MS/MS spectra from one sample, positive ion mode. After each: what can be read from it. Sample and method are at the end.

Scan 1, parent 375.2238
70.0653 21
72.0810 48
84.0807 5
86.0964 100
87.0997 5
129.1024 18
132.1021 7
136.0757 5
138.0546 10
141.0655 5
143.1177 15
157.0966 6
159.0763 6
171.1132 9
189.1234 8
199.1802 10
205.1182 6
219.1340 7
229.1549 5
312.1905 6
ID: Ion formula C16H31N4O6+; adduct and structure open. Retention 1.1 min.
Peaks:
  m/z 70.0653 C4H8N+
  m/z 72.0810 C4H10N+
  m/z 84.0807 C5H10N+
  m/z 86.0964 C5H12N+
  m/z 129.1024 C6H13N2O+
  m/z 132.1021 C6H14NO2+
  m/z 136.0757 C8H10NO+
  m/z 138.0546 C7H8NO2+
  m/z 141.0655 C6H9N2O2+
  m/z 143.1177 C7H15N2O+
  m/z 157.0966 C7H13N2O2+
  m/z 159.0763 C6H11N2O3+
  m/z 171.1132 C8H15N2O2+
  m/z 189.1234 C8H17N2O3+
  m/z 199.1802 C11H23N2O+
  m/z 205.1182 C8H17N2O4+
  m/z 219.1340 C9H19N2O4+
  m/z 229.1549 C11H21N2O3+
  m/z 312.1905 C15H26N3O4+ (loss of CH5NO2)

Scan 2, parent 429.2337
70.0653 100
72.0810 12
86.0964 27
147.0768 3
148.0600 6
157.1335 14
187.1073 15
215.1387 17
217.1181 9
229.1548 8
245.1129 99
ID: Likely formula C19H32N4O7 ([M+H]+, ion C19H33N4O7+). Likely class: Polypeptides. Retention 1.1 min.
Peaks:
  m/z 70.0653 C4H8N+
  m/z 72.0810 C4H10N+
  m/z 86.0964 C5H12N+
  m/z 148.0600 C5H10NO4+
  m/z 157.1335 C8H17N2O+
  m/z 187.1073 C8H15N2O3+
  m/z 215.1387 C10H19N2O3+
  m/z 217.1181 C9H17N2O4+
  m/z 229.1548 C11H21N2O3+
  m/z 245.1129 C10H17N2O5+

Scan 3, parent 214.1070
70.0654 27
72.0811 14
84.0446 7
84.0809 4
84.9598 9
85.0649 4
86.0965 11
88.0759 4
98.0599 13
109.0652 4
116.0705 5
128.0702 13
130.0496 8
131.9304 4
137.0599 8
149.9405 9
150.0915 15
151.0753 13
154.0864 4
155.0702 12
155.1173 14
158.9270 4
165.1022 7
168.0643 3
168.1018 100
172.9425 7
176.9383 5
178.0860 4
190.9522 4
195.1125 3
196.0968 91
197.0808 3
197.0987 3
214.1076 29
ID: Likely formula C10H15NO4 ([M+H]+, ion C10H16NO4+). Likely class: Carboxylic acids and derivatives. Retention 1.0 min.
Peaks:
  m/z 70.0654 C4H8N+
  m/z 72.0811 C4H10N+
  m/z 84.0446 C4H6NO+
  m/z 84.0809 C5H10N+
  m/z 85.0649 C5H9O+
  m/z 86.0965 C5H12N+
  m/z 98.0599 C5H8NO+
  m/z 116.0705 C5H10NO2+ (loss of C5H6O2)
  m/z 128.0702 C6H10NO2+ (loss of C4H6O2)
  m/z 130.0496 C5H8NO3+ (loss of C5H8O)
  m/z 137.0599 C8H9O2+ (loss of C2H7NO2)
  m/z 150.0915 C9H12NO+ (loss of CH2O2 + H2O)
  m/z 151.0753 C9H11O2+ (loss of CH5NO2)
  m/z 155.0702 C8H11O3+ (loss of C2H5NO)
  m/z 168.1018 C9H14NO2+ (loss of CH2O2)
  m/z 178.0860 C10H12NO2+ (loss of 2 H2O)
  m/z 196.0968 C10H14NO3+ (loss of H2O)
  m/z 214.1076 C10H16NO4+ (precursor)

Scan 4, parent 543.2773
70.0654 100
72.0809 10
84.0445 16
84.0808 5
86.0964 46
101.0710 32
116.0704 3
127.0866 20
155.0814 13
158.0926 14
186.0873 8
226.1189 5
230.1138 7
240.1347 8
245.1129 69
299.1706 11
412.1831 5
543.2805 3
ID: Likely formula C23H38N6O9 ([M+H]+, ion C23H39N6O9+). Likely class: Polypeptides. Retention 1.5 min.
Peaks:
  m/z 70.0654 C4H8N+
  m/z 72.0809 C4H10N+
  m/z 84.0445 C4H6NO+
  m/z 84.0808 C5H10N+
  m/z 86.0964 C5H12N+
  m/z 101.0710 C4H9N2O+
  m/z 127.0866 C6H11N2O+
  m/z 155.0814 C7H11N2O2+
  m/z 158.0926 C6H12N3O2+
  m/z 186.0873 C7H12N3O3+
  m/z 226.1189 C10H16N3O3+
  m/z 230.1138 C9H16N3O4+
  m/z 240.1347 C11H18N3O3+
  m/z 245.1129 C10H17N2O5+
  m/z 412.1831 C17H26N5O7+
  m/z 543.2805 C23H39N6O9+ (precursor)
Ranked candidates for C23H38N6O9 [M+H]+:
  CC(C)CC(NC(=O)C(C)NC(=O)C(N)CC(N)=O)C(=O)N1CCCC1C(=O)NC(CCC(=O)O)C(=O)O, p=0.11
  other, p=0.89

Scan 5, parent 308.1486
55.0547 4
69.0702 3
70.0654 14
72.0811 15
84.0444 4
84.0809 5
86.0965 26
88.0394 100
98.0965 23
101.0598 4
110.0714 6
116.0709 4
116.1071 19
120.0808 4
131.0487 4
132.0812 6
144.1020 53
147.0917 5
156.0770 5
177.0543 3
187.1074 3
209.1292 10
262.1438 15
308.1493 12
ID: Likely formula C16H21NO5 ([M+H]+, ion C16H22NO5+). Likely class: Carboxylic acids and derivatives. Retention 1.7 min.
Peaks:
  m/z 70.0654 C4H8N+
  m/z 72.0811 C4H10N+
  m/z 84.0444 C4H6NO+
  m/z 84.0809 C5H10N+
  m/z 86.0965 C5H12N+
  m/z 88.0394 C3H6NO2+
  m/z 98.0965 C6H12N+
  m/z 116.1071 C6H14NO+
  m/z 120.0808 C8H10N+
  m/z 132.0812 C9H10N+
  m/z 144.1020 C7H14NO2+
  m/z 262.1438 C15H20NO3+ (loss of CH2O2)
  m/z 308.1493 C16H22NO5+ (precursor)

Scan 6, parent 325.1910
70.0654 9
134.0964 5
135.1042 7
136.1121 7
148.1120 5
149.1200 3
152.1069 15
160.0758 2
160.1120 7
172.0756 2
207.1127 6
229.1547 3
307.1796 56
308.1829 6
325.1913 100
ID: Ion formula C20H25N2O2+; adduct and structure open. Likely class: Macroline alkaloids. Retention 1.5 min.
Peaks:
  m/z 70.0654 C4H8N+
  m/z 134.0964 C9H12N+
  m/z 135.1042 C9H13N+•
  m/z 136.1121 C9H14N+
  m/z 148.1120 C10H14N+
  m/z 152.1069 C9H14NO+
  m/z 160.0758 C10H10NO+
  m/z 160.1120 C11H14N+
  m/z 207.1127 C11H15N2O2+
  m/z 307.1796 C20H23N2O+ (loss of H2O)
  m/z 325.1913 C20H25N2O2+ (precursor)

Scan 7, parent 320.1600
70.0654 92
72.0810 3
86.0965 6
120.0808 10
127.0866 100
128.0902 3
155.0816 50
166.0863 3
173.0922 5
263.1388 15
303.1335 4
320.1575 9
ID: Ion formula C16H22N3O4+; adduct and structure open. Retention 1.7 min.
Peaks:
  m/z 70.0654 C4H8N+
  m/z 86.0965 C5H12N+
  m/z 120.0808 C8H10N+
  m/z 127.0866 C6H11N2O+
  m/z 155.0816 C7H11N2O2+
  m/z 173.0922 C7H13N2O3+
  m/z 263.1388 C14H19N2O3+ (loss of C2H3NO)
  m/z 303.1335 C16H19N2O4+ (loss of NH3)
  m/z 320.1575 C16H22N3O4+ (precursor)

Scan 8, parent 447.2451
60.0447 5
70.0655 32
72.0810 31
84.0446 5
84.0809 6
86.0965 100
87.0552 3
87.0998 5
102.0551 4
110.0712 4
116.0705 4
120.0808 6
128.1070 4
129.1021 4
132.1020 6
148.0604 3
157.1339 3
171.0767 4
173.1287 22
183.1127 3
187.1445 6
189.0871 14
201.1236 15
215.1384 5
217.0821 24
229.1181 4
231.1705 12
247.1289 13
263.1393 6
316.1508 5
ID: Likely formula C19H34N4O8 ([M+H]+, ion C19H35N4O8+). Retention 1.7 min.
Peaks:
  m/z 60.0447 C2H6NO+
  m/z 70.0655 C4H8N+
  m/z 72.0810 C4H10N+
  m/z 84.0446 C4H6NO+
  m/z 84.0809 C5H10N+
  m/z 86.0965 C5H12N+
  m/z 102.0551 C4H8NO2+
  m/z 120.0808 C8H10N+
  m/z 129.1021 C6H13N2O+
  m/z 132.1020 C6H14NO2+
  m/z 171.0767 C7H11N2O3+
  m/z 173.1287 C8H17N2O2+
  m/z 187.1445 C9H19N2O2+
  m/z 189.0871 C7H13N2O4+
  m/z 201.1236 C9H17N2O3+
  m/z 215.1384 C10H19N2O3+
  m/z 217.0821 C8H13N2O5+
  m/z 231.1705 C11H23N2O3+
  m/z 247.1289 C10H19N2O5+
  m/z 316.1508 C13H22N3O6+

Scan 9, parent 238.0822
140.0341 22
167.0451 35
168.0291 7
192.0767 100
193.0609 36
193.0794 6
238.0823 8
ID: Likely formula C10H11N3O4 ([M+H]+, ion C10H12N3O4+). Likely class: Carboxylic acids and derivatives. Retention 1.6 min.
Peaks:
  m/z 140.0341 C6H6NO3+ (loss of C4H6N2O)
  m/z 167.0451 C7H7N2O3+ (loss of C3H5NO)
  m/z 168.0291 C7H6NO4+ (loss of C3H6N2)
  m/z 192.0767 C9H10N3O2+ (loss of CH2O2)
  m/z 193.0609 C9H9N2O3+ (loss of CH3NO)
  m/z 238.0823 C10H12N3O4+ (precursor)
Ranked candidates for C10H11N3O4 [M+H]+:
  CC(NC(=O)c1cccc(C(N)=O)n1)C(=O)O (in silico), p=0.11
  CC(NC(=O)c1ccc(C(N)=O)cn1)C(=O)O (in silico), p=0.04
  other, p=0.85

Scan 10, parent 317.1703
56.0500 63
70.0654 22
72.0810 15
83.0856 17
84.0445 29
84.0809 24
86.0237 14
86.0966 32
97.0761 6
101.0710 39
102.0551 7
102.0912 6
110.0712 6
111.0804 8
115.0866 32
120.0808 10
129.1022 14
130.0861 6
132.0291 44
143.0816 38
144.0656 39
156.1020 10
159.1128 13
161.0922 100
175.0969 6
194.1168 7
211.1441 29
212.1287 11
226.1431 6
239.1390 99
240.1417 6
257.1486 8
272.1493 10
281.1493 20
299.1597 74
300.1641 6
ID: Likely formula C14H24N2O6 ([M+H]+, ion C14H25N2O6+). Retention 1.7 min.
Peaks:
  m/z 56.0500 C3H6N+
  m/z 70.0654 C4H8N+
  m/z 72.0810 C4H10N+
  m/z 83.0856 C6H11+
  m/z 84.0445 C4H6NO+
  m/z 84.0809 C5H10N+
  m/z 86.0237 C3H4NO2+
  m/z 86.0966 C5H12N+
  m/z 97.0761 C5H9N2+
  m/z 101.0710 C4H9N2O+
  m/z 102.0551 C4H8NO2+
  m/z 102.0912 C5H12NO+
  m/z 111.0804 C7H11O+
  m/z 115.0866 C5H11N2O+
  m/z 120.0808 C8H10N+
  m/z 129.1022 C6H13N2O+
  m/z 130.0861 C6H12NO2+
  m/z 132.0291 C4H6NO4+
  m/z 143.0816 C6H11N2O2+
  m/z 144.0656 C6H10NO3+
  m/z 156.1020 C8H14NO2+
  m/z 159.1128 C7H15N2O2+
  m/z 161.0922 C6H13N2O3+
  m/z 175.0969 C8H15O4+
  m/z 194.1168 C11H16NO2+
  m/z 211.1441 C11H19N2O2+
  m/z 212.1287 C11H18NO3+
  m/z 226.1431 C12H20NO3+ (loss of C2H5NO3)
  m/z 239.1390 C12H19N2O3+ (loss of C2H6O3)
  m/z 257.1486 C12H21N2O4+ (loss of C2H4O2)
  m/z 272.1493 C13H22NO5+ (loss of CH3NO)
  m/z 281.1493 C14H21N2O4+ (loss of 2 H2O)
  m/z 299.1597 C14H23N2O5+ (loss of H2O)
Ranked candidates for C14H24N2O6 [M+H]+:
  CC(=O)NCCC(NC(=O)CCCCCCC(=O)O)C(=O)O (in silico), p=0.12
  other, p=0.88

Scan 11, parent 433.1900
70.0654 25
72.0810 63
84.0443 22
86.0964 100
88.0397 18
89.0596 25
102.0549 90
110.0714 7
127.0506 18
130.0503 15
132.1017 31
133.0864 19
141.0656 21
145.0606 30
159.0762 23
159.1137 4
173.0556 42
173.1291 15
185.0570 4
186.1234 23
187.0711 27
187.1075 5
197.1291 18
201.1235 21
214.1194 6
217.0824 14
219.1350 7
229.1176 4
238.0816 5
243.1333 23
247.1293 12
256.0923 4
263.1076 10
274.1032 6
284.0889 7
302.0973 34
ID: Likely formula C17H28N4O9 ([M+H]+, ion C17H29N4O9+). Likely class: Polypeptides. Retention 1.1 min.
Peaks:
  m/z 70.0654 C4H8N+
  m/z 72.0810 C4H10N+
  m/z 84.0443 C4H6NO+
  m/z 86.0964 C5H12N+
  m/z 88.0397 C3H6NO2+
  m/z 89.0596 C4H9O2+
  m/z 102.0549 C4H8NO2+
  m/z 110.0714 C5H8N3+
  m/z 127.0506 C5H7N2O2+
  m/z 130.0503 C5H8NO3+
  m/z 132.1017 C6H14NO2+
  m/z 133.0864 C6H13O3+
  m/z 141.0656 C6H9N2O2+
  m/z 145.0606 C5H9N2O3+
  m/z 159.0762 C6H11N2O3+
  m/z 159.1137 C7H15N2O2+
  m/z 173.0556 C6H9N2O4+
  m/z 173.1291 C8H17N2O2+
  m/z 186.1234 C8H16N3O2+
  m/z 187.0711 C7H11N2O4+
  m/z 187.1075 C8H15N2O3+
  m/z 197.1291 C10H17N2O2+
  m/z 201.1235 C9H17N2O3+
  m/z 214.1194 C9H16N3O3+
  m/z 217.0824 C8H13N2O5+
  m/z 219.1350 C9H19N2O4+
  m/z 229.1176 C10H17N2O4+
  m/z 238.0816 C10H12N3O4+
  m/z 243.1333 C11H19N2O4+
  m/z 247.1293 C10H19N2O5+
  m/z 256.0923 C10H14N3O5+
  m/z 274.1032 C10H16N3O6+
  m/z 302.0973 C11H16N3O7+

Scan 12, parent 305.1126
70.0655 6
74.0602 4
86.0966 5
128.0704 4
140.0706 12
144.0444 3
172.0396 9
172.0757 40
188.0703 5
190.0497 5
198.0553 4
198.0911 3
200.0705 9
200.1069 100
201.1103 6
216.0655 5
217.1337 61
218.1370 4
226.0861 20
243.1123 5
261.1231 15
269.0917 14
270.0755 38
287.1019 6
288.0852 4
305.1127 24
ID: Ion formula probably C15H17N2O5+. Retention 1.4 min.
Peaks:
  m/z 70.0655 C4H8N+
  m/z 86.0966 C5H12N+
  m/z 128.0704 C6H10NO2+
  m/z 140.0706 C7H10NO2+
  m/z 172.0396 C10H6NO2+
  m/z 172.0757 C11H10NO+
  m/z 188.0703 C11H10NO2+
  m/z 190.0497 C10H8NO3+
  m/z 200.0705 C12H10NO2+
  m/z 200.1069 C13H14NO+
  m/z 216.0655 C12H10NO3+ (loss of C3H7NO2)
  m/z 217.1337 C13H17N2O+ (loss of C2O4)
  m/z 226.0861 C14H12NO2+ (loss of CH5NO3)
  m/z 243.1123 C14H15N2O2+ (loss of CH2O3)
  m/z 261.1231 C14H17N2O3+ (loss of CO2)
  m/z 269.0917 C15H13N2O3+ (loss of 2 H2O)
  m/z 270.0755 C15H12NO4+ (loss of H2O + NH3)
  m/z 287.1019 C15H15N2O4+ (loss of H2O)
  m/z 288.0852 C15H14NO5+ (loss of NH3)
  m/z 305.1127 C15H17N2O5+ (precursor)

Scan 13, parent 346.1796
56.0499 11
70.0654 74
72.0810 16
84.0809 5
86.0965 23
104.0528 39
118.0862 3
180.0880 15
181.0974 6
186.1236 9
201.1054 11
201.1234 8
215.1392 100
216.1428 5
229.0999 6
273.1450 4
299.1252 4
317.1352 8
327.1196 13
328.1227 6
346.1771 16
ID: Likely formula C15H27N3O4S ([M+H]+, ion C15H28N3O4S+). Retention 1.6 min.
Peaks:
  m/z 56.0499 C3H6N+
  m/z 70.0654 C4H8N+
  m/z 72.0810 C4H10N+
  m/z 84.0809 C5H10N+
  m/z 86.0965 C5H12N+
  m/z 104.0528 C4H10NS+
  m/z 181.0974 C9H13N2O2+
  m/z 186.1236 C8H16N3O2+
  m/z 201.1054 C9H17N2OS+
  m/z 201.1234 C9H17N2O3+
  m/z 215.1392 C10H19N2O3+
  m/z 229.0999 C10H17N2O2S+
  m/z 346.1771 C15H28N3O4S+ (precursor)
Ranked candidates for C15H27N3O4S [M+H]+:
  Met-Pro-Val, CSCCC(N)C(=O)N1CCCC1C(=O)NC(C(=O)O)C(C)C, p=0.32
  other, p=0.68

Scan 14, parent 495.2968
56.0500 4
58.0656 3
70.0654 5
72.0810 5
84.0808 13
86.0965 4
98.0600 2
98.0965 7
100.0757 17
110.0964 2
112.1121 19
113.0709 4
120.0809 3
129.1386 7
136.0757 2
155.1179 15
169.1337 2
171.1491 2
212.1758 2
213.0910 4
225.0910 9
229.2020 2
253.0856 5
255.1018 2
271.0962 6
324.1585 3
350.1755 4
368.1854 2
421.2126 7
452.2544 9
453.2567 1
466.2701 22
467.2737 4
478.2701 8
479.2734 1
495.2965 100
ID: Likely formula C28H38N4O4 ([M+H]+, ion C28H39N4O4+). Likely class: Macrolactams. Retention 1.8 min.
Peaks:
  m/z 56.0500 C3H6N+
  m/z 58.0656 C3H8N+
  m/z 70.0654 C4H8N+
  m/z 72.0810 C4H10N+
  m/z 84.0808 C5H10N+
  m/z 86.0965 C5H12N+
  m/z 98.0600 C5H8NO+
  m/z 98.0965 C6H12N+
  m/z 100.0757 C5H10NO+
  m/z 110.0964 C7H12N+
  m/z 112.1121 C7H14N+
  m/z 113.0709 C5H9N2O+
  m/z 120.0809 C8H10N+
  m/z 129.1386 C7H17N2+
  m/z 136.0757 C8H10NO+
  m/z 155.1179 C8H15N2O+
  m/z 169.1337 C9H17N2O+
  m/z 171.1491 C9H19N2O+
  m/z 212.1758 C11H22N3O+
  m/z 213.0910 C14H13O2+
  m/z 225.0910 C15H13O2+
  m/z 229.2020 C11H25N4O+
  m/z 253.0856 C16H13O3+
  m/z 255.1018 C16H15O3+
  m/z 324.1585 C20H22NO3+
  m/z 350.1755 C22H24NO3+
  m/z 368.1854 C22H26NO4+
  m/z 421.2126 C25H29N2O4+ (loss of C3H10N2)
  m/z 452.2544 C26H34N3O4+ (loss of C2H5N)
  m/z 466.2701 C27H36N3O4+ (loss of CH3N)
  m/z 478.2701 C28H36N3O4+ (loss of NH3)
  m/z 495.2965 C28H39N4O4+ (precursor)
Ranked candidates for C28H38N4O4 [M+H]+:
  O=C1CC2NCCCNCCCCN(CCCN1)C(=O)CCc1ccc(O)c(c1)Oc1ccc2cc1 (in silico), p=0.18
  other, p=0.82

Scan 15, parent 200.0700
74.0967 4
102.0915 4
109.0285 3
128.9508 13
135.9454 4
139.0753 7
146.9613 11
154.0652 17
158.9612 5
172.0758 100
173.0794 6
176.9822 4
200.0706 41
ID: Ion formula C12H10NO2+; adduct and structure open. Retention 1.4 min.
Peaks:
  m/z 154.0652 C11H8N+ (loss of CH2O2)
  m/z 172.0758 C11H10NO+ (loss of CO)
  m/z 200.0706 C12H10NO2+ (precursor)

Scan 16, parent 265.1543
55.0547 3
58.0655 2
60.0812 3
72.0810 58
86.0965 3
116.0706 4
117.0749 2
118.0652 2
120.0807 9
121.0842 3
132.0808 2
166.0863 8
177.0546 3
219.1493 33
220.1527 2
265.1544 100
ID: Ion formula probably C14H21N2O3+. Likely class: Carboxylic acids and derivatives. Retention 1.5 min.
Peaks:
  m/z 55.0547 C4H7+
  m/z 60.0812 C3H10N+
  m/z 72.0810 C4H10N+
  m/z 86.0965 C5H12N+
  m/z 116.0706 C5H10NO2+
  m/z 120.0807 C8H10N+
  m/z 166.0863 C9H12NO2+ (loss of C5H9NO)
  m/z 177.0546 C10H9O3+ (loss of C4H12N2)
  m/z 219.1493 C13H19N2O+ (loss of CH2O2)
  m/z 265.1544 C14H21N2O3+ (precursor)
Ranked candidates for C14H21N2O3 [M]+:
  C[N+](C)(C)CC(=O)NC(Cc1ccccc1)C(=O)O (in silico), p=0.22
  other, p=0.78

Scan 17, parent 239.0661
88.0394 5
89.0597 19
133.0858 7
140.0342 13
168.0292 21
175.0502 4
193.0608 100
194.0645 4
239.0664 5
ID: Likely formula C10H10N2O5 ([M+H]+, ion C10H11N2O5+). Retention 1.5 min.
Peaks:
  m/z 88.0394 C3H6NO2+
  m/z 140.0342 C6H6NO3+ (loss of C4H5NO2)
  m/z 168.0292 C7H6NO4+ (loss of C3H5NO)
  m/z 193.0608 C9H9N2O3+ (loss of CH2O2)
  m/z 239.0664 C10H11N2O5+ (precursor)

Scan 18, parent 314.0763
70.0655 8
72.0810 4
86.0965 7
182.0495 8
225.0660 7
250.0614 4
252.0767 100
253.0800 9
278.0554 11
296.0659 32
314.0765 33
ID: Likely formula C15H11N3O5 ([M+H]+, ion C15H12N3O5+). Retention 1.4 min.
Peaks:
  m/z 225.0660 C13H9N2O2+ (loss of C2H3NO3)
  m/z 252.0767 C14H10N3O2+ (loss of CH2O3)
  m/z 278.0554 C15H8N3O3+ (loss of 2 H2O)
  m/z 296.0659 C15H10N3O4+ (loss of H2O)
  m/z 314.0765 C15H12N3O5+ (precursor)

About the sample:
Source given for the study: environmental samples
Acquired on: Q Exactive
Study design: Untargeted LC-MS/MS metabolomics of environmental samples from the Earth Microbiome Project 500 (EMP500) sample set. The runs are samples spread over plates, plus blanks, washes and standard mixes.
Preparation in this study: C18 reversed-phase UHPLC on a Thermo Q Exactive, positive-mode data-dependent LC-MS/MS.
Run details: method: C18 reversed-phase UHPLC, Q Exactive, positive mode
Data set: EMP 500 Metabolomics
Repository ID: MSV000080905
